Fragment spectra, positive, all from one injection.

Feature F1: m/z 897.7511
strong (>30%): 603.5333 615.4967 897.7497 [C55H102NaO7+ (precursor)]
medium (5-30%): 277.2173 [C18H29O2+] 613.4827 [C37H66NaO5+] 617.5124
weak (<5%): 179.1444 [C12H19O+] 339.2908 351.2545 641.5128 [C39H70NaO5+] 773.6273
-> Tentative composition C55H102NaO7+. Retention 9.4 min.

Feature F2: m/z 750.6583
strong (>30%): 453.3929 [C28H53O4+] 477.3925 [C30H53O4+] 491.4082 [C31H55O4+] 561.4855 [C36H65O4+] 750.6582 [C46H88NO6+ (precursor)]
medium (5-30%): 451.3765 [C28H51O4+] 463.3778 [C29H51O4+] 465.3931 [C29H53O4+] 467.4080 [C29H55O4+] 479.4080 [C30H55O4+] 493.4227 [C31H57O4+] 494.4912 [C32H64NO2+] 505.4243 [C32H57O4+] 507.4383 [C32H59O4+] 519.4385 [C33H59O4+] 521.4531 522.5219 [C34H68NO2+] 533.4546 [C34H61O4+] 535.4705 [C34H63O4+] 540.5323 [C34H70NO3+] 547.4700 [C35H63O4+] 549.4852 [C35H65O4+] 563.5005 [C36H67O4+] 575.5015 [C37H67O4+] 589.5158 [C38H69O4+] 732.7180
weak (<5%): 495.4388 [C31H59O4+] 512.5007
-> The ion is C46H88NO6+. Likely class: Glycerolipids. Estimated probability 0.99. Retention 9.3 min.

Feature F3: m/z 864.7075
strong (>30%): 549.4862 [C35H65O4+] 565.4807 [C35H65O5+] 577.5175 [C37H69O4+] 591.4959 [C37H67O5+] 619.5272 [C39H71O5+]
medium (5-30%): 545.4552 [C35H61O4+] 551.5004 [C35H67O4+] 563.4649 [C35H63O5+] 590.4833 593.5106 [C37H69O5+] 847.7307
weak (<5%): 543.4399 550.4909
-> Tentative composition C55H94NO6+. Retention 9.4 min.

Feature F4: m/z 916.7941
strong (>30%): 601.5184 [C39H69O4+] 603.5333 [C39H71O4+] 615.4980 [C39H67O5+] 617.5125 [C39H69O5+] 619.5287 [C39H71O5+] 899.7675 [C57H103O7+] 916.7900 [C57H106NO7+ (precursor)]
medium (5-30%): 577.5183 [C37H69O4+] 599.5024 [C39H67O4+] 605.5482 [C39H73O4+] 643.5287 [C41H71O5+] 881.7576 [C57H101O6+]
weak (<5%): 279.2330 [C18H31O2+] 571.4716 [C37H63O4+] 597.4863
-> Ion C57H106NO7+, likely [M+NH4]+ of C57H102O7; structure open. Likely class: Glycerolipids. Estimated probability 0.99. Retention 9.6 min.

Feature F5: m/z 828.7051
strong (>30%): 828.7080 [C52H94NO6+ (precursor)]
medium (5-30%): 507.4404 [C32H59O4+] 519.4387 [C33H59O4+] 531.4406 [C34H59O4+] 533.4555 [C34H61O4+] 535.4700 [C34H63O4+] 545.4543 [C35H61O4+] 546.5233 [C36H68NO2+] 547.4717 [C35H63O4+] 548.5378 [C36H70NO2+] 557.4550 [C36H61O4+] 569.4557 [C37H61O4+] 571.4713 [C37H63O4+] 573.4857 [C37H65O4+] 597.4834 599.5001 [C39H67O4+] 810.7685 811.6790 [C52H91O6+]
weak (<5%): 517.4226 [C33H57O4+] 521.4559 [C33H61O4+] 522.5234 [C34H68NO2+] 529.4227 [C34H57O4+] 543.4405 [C35H59O4+] 564.5349 [C36H70NO3+] 566.5521 [C36H72NO3+] 583.4706 [C38H63O4+] 585.4857 [C38H65O4+] 601.5155
-> The ion is C52H94NO6+. Estimated probability 0.97. Retention 9.6 min.

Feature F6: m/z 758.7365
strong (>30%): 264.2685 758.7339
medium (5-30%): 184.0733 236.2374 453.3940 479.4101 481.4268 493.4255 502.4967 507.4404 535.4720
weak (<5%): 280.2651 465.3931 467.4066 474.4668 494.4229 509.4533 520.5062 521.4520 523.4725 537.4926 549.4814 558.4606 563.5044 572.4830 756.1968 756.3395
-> No annotation. Retention 9.6 min.

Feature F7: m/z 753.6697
strong (>30%): 439.3762 [C27H51O4+] 465.3922 493.4219 [C26H57N2O6+] 521.4531 [C28H61N2O6+] 549.4843 [C30H65N2O6+] 753.6676 [C45H89N2O6+ (precursor)]
medium (5-30%): 59.0649 183.1753 [C12H23O+] 265.2525 [C18H33O+] 467.4066 495.4382 [C31H59O4+] 523.4731 [C33H63O4+] 577.5126 [C32H69N2O6+]
weak (<5%): 121.1041 123.1191 135.1190 155.1435 [C10H19O+] 209.1916 [C14H25O+] 211.2067 [C14H27O+] 237.2221 [C16H29O+] 239.2358 [C16H31O+] 247.2422 [C18H31+] 257.2121 [C15H29O3+] 339.2893 [C21H39O3+] 454.3966 551.4959 552.4946 735.7313
-> The ion is C45H89N2O6+. Another ion of the same compound would help confirm this. Estimated probability 0.93. Retention 9.4 min.

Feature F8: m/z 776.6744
strong (>30%): 479.4096 [C30H55O4+] 519.4405 [C33H59O4+] 575.5026 [C37H67O4+] 776.6791 [C48H90NO6+ (precursor)]
medium (5-30%): 477.3939 [C30H53O4+] 481.4251 [C30H57O4+] 491.4087 [C31H55O4+] 493.4229 [C31H57O4+] 494.4922 [C32H64NO2+] 503.4089 [C32H55O4+] 505.4244 [C32H57O4+] 512.5021 [C32H66NO3+] 517.4247 [C33H57O4+] 520.5085 [C34H66NO2+] 521.4541 [C33H61O4+] 522.5234 [C34H68NO2+] 531.4393 [C34H59O4+] 538.5181 [C34H68NO3+] 540.5344 [C34H70NO3+] 545.4564 [C35H61O4+] 547.4691 [C35H63O4+] 559.4715 [C36H63O4+] 561.4878 [C36H65O4+] 573.4872 [C37H65O4+] 587.5013 [C38H67O4+] 589.5177 [C38H69O4+] 758.7369 759.6482 [C48H87O6+]
-> The ion is C48H90NO6+. Likely class: Glycerolipids. Estimated probability 0.99. Retention 9.4 min.

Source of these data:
Sample origin: Homo sapiens
Material: white subcutaneous adipose tissue
Method: QTOF positive mode
Title: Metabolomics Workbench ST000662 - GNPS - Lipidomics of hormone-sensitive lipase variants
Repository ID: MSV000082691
